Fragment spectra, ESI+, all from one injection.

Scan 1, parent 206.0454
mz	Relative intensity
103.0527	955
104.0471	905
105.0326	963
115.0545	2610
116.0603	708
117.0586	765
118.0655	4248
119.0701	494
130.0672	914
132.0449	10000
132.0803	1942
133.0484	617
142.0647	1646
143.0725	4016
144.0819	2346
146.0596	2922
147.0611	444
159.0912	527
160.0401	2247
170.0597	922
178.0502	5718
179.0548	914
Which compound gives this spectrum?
C10H8NO4+; most likely C10H7NO4 as [M+H]+. No structure assigned. Elutes at 89 s.
Annotated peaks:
m/z 115.0545 C9H7+ loss of CHNO4
m/z 118.0655 C8H8N+ loss of C2O4
m/z 132.0449 C8H6NO+ loss of C2H2O3
m/z 160.0401 C9H6NO2+ loss of CH2O2
m/z 178.0502 C9H8NO3+ loss of CO
Structure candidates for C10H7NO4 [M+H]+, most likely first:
0.23 xanthurenic acid, O=C(O)c1cc(O)c2cccc(O)c2n1
0.03 3-hydroxykynurenic acid, O=C(O)c1[nH]c2ccccc2c(=O)c1O
0.74 none of these

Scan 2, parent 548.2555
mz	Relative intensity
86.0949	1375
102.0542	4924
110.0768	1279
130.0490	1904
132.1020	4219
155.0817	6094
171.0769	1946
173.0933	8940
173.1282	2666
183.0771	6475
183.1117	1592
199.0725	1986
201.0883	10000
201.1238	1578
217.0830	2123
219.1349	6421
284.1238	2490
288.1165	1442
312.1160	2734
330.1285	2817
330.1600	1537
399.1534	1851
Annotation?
C22H38N5O11+; most likely C22H37N5O11 as [M+H]+. No structure assigned. Class: Polypeptides. Elutes at 99 s.
Annotated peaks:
m/z 132.1020 C6H14NO2+
m/z 155.0817 C7H11N2O2+
m/z 171.0769 C7H11N2O3+
m/z 173.0933 C7H13N2O3+
m/z 173.1282 C8H17N2O2+
m/z 183.0771 C8H11N2O3+
m/z 183.1117 C7H13N5O+•
m/z 199.0725 C8H11N2O4+
m/z 201.0883 C8H13N2O4+
m/z 201.1238 C9H17N2O3+
m/z 217.0830 C8H13N2O5+
m/z 219.1349 C9H19N2O4+
m/z 284.1238 C12H18N3O5+
m/z 288.1165 C6H18N5O8+
m/z 312.1160 C8H18N5O8+

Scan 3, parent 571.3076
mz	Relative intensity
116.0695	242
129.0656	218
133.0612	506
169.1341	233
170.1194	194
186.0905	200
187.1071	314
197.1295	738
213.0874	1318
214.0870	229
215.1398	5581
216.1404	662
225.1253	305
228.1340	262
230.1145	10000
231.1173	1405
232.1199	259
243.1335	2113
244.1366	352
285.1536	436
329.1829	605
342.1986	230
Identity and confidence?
C25H43N6O9+; most likely C25H42N6O9 as [M+H]+. No structure assigned. Elutes at 105 s.
Annotated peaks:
m/z 133.0612 C4H9N2O3+
m/z 197.1295 C10H17N2O2+
m/z 215.1398 C10H19N2O3+
m/z 230.1145 C9H16N3O4+
m/z 243.1335 C11H19N2O4+
Structure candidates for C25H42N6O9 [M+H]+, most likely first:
0.49 CCC(C)C(NC(=O)C(N)CCC(=O)O)C(=O)NC(C(=O)N1CCCC1C(=O)NC(CC(N)=O)C(=O)O)C(C)C
0.51 none of these

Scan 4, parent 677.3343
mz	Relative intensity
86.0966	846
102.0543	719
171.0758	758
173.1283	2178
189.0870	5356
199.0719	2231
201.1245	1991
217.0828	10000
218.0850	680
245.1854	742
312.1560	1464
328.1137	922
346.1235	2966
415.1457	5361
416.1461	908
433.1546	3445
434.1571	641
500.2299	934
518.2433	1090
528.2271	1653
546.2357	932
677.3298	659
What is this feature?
C28H49N6O13+; most likely C28H48N6O13 as [M+H]+. No structure assigned. Elutes at 116 s.
Annotated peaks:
m/z 86.0966 C5H12N+
m/z 102.0543 C4H8NO2+
m/z 173.1283 C8H17N2O2+
m/z 189.0870 C7H13N2O4+
m/z 201.1245 C9H17N2O3+
m/z 245.1854 C12H25N2O3+
m/z 312.1560 C14H22N3O5+
m/z 528.2271 C19H36N4O13+•
m/z 677.3298 precursor

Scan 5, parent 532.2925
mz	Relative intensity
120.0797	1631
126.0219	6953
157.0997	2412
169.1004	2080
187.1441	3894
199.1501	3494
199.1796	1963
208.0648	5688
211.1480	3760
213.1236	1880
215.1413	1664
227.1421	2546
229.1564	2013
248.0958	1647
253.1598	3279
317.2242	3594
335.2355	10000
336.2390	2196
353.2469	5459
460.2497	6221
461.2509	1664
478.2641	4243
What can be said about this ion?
C26H46NO8S+; most likely C26H45NO8S as [M+H]+. No structure assigned. Elutes at 122 s.
Annotated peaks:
m/z 126.0219 C2H8NO3S+
m/z 169.1004 C13H13+
m/z 208.0648 C7H14NO4S+
m/z 211.1480 C16H19+
m/z 227.1421 C16H19O+
m/z 248.0958 C10H18NO4S+
m/z 253.1598 C18H21O+
m/z 335.2355 C24H31O+
m/z 353.2469 C24H33O2+
m/z 478.2641 C26H40NO5S+ loss of 3 H2O

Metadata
Source: Mus musculus
Instrument: impact
Material: feces
Genotype: ApoE knockout
Data set: ApoE-Knockout Mice Hypoxia Antibiotics
MassIVE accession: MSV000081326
